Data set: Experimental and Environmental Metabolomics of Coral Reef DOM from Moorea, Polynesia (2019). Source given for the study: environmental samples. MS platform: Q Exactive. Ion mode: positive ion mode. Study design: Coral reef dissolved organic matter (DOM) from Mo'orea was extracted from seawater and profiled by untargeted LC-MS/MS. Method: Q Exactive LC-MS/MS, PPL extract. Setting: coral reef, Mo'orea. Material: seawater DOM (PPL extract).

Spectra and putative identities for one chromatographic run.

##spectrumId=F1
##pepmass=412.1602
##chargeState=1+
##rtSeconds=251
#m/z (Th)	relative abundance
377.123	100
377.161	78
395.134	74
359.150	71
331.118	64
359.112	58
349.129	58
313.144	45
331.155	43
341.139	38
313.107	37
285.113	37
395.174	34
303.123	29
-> Likely formula C19H22O9 ([M+NH4]+, ion C19H26NO9+).
Peaks: 395.134: C19H23O9+; 377.123: C19H21O8+; 359.112: C19H19O7+; 349.129: C18H21O7+; 331.118: C18H19O6+; 313.107: C18H17O5+; 303.123: C17H19O5+; 285.113: C17H17O4+

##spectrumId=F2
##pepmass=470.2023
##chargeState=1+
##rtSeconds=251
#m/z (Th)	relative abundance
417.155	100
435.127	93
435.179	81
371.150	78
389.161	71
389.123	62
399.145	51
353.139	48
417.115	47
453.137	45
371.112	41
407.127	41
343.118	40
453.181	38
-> Likely formula C22H28O10 ([M+NH4]+, ion C22H32NO10+).
Peaks: 417.155: C22H25O8+; 399.145: C22H23O7+; 389.161: C21H25O7+; 389.123: C20H21O8+; 371.150: C21H23O6+; 353.139: C21H21O5+; 343.118: C19H19O6+

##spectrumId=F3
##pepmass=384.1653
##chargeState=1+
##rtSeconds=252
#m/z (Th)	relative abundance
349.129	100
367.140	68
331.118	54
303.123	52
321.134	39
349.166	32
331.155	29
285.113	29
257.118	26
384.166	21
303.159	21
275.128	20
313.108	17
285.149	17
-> The ion is C18H26NO8+.
Peaks: 384.166: precursor; 367.140: C18H23O8+; 349.129: C18H21O7+; 331.118: C18H19O6+; 321.134: C17H21O6+; 313.108: C18H17O5+; 303.123: C17H19O5+; 285.113: C17H17O4+; 275.128: C16H19O4+; 257.118: C16H17O3+

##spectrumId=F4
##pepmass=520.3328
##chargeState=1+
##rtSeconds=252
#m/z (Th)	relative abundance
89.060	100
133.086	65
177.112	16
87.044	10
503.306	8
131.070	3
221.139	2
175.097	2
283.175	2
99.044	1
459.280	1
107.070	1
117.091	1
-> C22H46O12, seen as [M+NH4]+. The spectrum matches undecaethylene glycol, O(CCOCCOCCO)CCOCCOCCOCCOCCOCCOCCOCCO (MSI level 2). A positional isomer or stereoisomer could give the same spectrum.
Peaks: 503.306: C22H47O12+; 221.139: C10H21O5+ (piece *CCOCCOCCOCCOCCO); 177.112: C8H17O4+ (piece *CCOCCOCCOCCO); 175.097: C8H15O4+; 133.086: C6H13O3+ (piece *CCOCCOCCO); 131.070: C6H11O3+; 89.060: C4H9O2+ (piece *CCOCCO); 87.044: C4H7O2+

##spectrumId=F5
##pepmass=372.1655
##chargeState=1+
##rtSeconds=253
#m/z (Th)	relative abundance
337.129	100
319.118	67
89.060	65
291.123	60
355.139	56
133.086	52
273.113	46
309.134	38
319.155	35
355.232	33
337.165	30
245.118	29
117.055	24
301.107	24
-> Likely formula C17H22O8 ([M+NH4]+, ion C17H26NO8+).
Peaks: 355.139: C17H23O8+; 337.129: C17H21O7+; 319.118: C17H19O6+; 309.134: C16H21O6+; 301.107: C17H17O5+; 291.123: C16H19O5+; 273.113: C16H17O4+; 245.118: C15H17O3+; 133.086: C6H13O3+; 117.055: C5H9O3+; 89.060: C4H9O2+
